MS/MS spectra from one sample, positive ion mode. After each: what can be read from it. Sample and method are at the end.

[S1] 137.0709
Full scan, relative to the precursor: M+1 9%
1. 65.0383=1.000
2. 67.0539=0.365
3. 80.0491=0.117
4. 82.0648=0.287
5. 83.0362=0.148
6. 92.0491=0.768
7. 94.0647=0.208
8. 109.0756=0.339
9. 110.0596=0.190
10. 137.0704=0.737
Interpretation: Composition C7H9N2O+; not identified further. Elutes at 1.4 min. Collision energy 35.
Peak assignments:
m/z 137.0704 C7H9N2O+ (precursor)
m/z 110.0596 C6H8NO+ loss of HCN
m/z 109.0756 C6H9N2+ loss of CO
m/z 94.0647 C6H8N+ loss of HNCO
m/z 92.0491 C6H6N+ loss of CH3NO
m/z 82.0648 C5H8N+ loss of C2HNO
m/z 80.0491 C5H6N+ loss of C2H3NO
m/z 67.0539 C5H7+ loss of C2H2N2O
m/z 65.0383 C5H5+ loss of C2H4N2O

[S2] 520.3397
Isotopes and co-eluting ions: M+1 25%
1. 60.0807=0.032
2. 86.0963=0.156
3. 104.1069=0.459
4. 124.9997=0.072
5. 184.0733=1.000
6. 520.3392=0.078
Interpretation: Lipid: LPC 18:2 (C26H50NO7P, [M+H]+). Elutes at 1.3 min. Collision energy 35.
Peak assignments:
m/z 520.3392 C26H51NO7P+ (precursor)
m/z 184.0733 C5H15NO4P+
m/z 124.9997 C2H6O4P+
m/z 104.1069 C5H14NO+
m/z 86.0963 C5H12N+

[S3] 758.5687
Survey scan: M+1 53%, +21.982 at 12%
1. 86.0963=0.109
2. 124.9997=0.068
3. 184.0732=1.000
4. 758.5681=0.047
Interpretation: phosphatidylcholine; PC 34:2; C42H80NO8P; [M+H]+. Elutes at 1.3 min. Collision energy 35.
Peak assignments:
m/z 758.5681 C42H81NO8P+ (precursor)
m/z 184.0732 C5H15NO4P+
m/z 124.9997 C2H6O4P+
m/z 86.0963 C5H12N+

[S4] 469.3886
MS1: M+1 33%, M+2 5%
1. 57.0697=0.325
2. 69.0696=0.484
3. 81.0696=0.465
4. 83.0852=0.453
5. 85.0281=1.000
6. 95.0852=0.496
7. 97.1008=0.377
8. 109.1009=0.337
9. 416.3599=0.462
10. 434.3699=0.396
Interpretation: Formula C28H52O5 ([M+H]+), rings plus double bonds: 3. No structure assigned. Elutes at 1.4 min. Collision energy 35.
Peak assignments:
m/z 109.1009 C8H13+
m/z 97.1008 C7H13+
m/z 95.0852 C7H11+
m/z 85.0281 C4H5O2+
m/z 83.0852 C6H11+
m/z 81.0696 C6H9+
m/z 69.0696 C5H9+
m/z 57.0697 C4H9+

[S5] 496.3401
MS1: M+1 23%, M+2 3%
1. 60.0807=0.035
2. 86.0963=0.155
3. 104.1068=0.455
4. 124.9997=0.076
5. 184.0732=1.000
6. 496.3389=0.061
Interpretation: lysophosphatidylcholine; LPC 16:0; C24H50NO7P; [M+H]+. Elutes at 1.4 min. Collision energy 35.
Peak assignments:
m/z 496.3389 C24H51NO7P+ (precursor)
m/z 184.0732 C5H15NO4P+
m/z 124.9997 C2H6O4P+
m/z 104.1068 C5H14NO+
m/z 86.0963 C5H12N+

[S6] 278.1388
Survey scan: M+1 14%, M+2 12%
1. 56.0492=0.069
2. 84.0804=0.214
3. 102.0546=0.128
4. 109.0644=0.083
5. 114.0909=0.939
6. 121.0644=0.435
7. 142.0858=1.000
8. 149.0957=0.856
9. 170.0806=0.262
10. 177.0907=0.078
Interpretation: Composition C15H20NO4+; not identified further. Likely class: Carboxylic acids and derivatives. Elutes at 1.3 min. Collision energy 35.
Peak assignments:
m/z 177.0907 C11H13O2+ loss of C4H7NO2
m/z 170.0806 C8H12NO3+ loss of C7H8O
m/z 149.0957 C10H13O+ loss of C5H7NO3
m/z 142.0858 C7H12NO2+ loss of C8H8O2
m/z 121.0644 C8H9O+ loss of C7H11NO3
m/z 114.0909 C6H12NO+ loss of C9H8O3
m/z 109.0644 C7H9O+ loss of C8H11NO3
m/z 102.0546 C4H8NO2+ loss of C11H12O2
m/z 84.0804 C5H10N+ loss of C10H10O4
m/z 56.0492 C3H6N+

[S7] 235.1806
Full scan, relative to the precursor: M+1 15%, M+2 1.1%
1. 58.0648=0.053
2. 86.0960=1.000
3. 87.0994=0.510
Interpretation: C14H23N2O+; most likely C14H22N2O as [M+H]+. No structure assigned. Likely class: Benzene and substituted derivatives. Elutes at 1.4 min. Collision energy 35.
Peak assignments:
m/z 86.0960 C5H12N+ loss of C9H11NO
m/z 58.0648 C3H8N+ loss of C11H15NO

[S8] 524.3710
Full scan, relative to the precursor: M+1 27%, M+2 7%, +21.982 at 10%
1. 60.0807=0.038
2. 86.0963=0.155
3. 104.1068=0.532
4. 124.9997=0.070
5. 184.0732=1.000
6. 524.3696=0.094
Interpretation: Level 3: LPC 18:0 | C26H54NO7P | [M+H]+. Elutes at 1.4 min. Collision energy 35.
Peak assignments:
m/z 524.3696 C26H55NO7P+ (precursor)
m/z 184.0732 C5H15NO4P+
m/z 124.9997 C2H6O4P+
m/z 104.1068 C5H14NO+
m/z 86.0963 C5H12N+

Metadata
Organism or sample type: Homo sapiens
Mass spectrometer: Thermo Orbitrap Fusion Lumos Tribrid
Clinical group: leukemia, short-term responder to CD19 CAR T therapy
Time: day 28 after CAR T infusion
Treatment: CD19 CAR T cell therapy
Material: bone marrow serum
Method: HILIC positive
Sample metadata: sample source: Bone marrow serum
Data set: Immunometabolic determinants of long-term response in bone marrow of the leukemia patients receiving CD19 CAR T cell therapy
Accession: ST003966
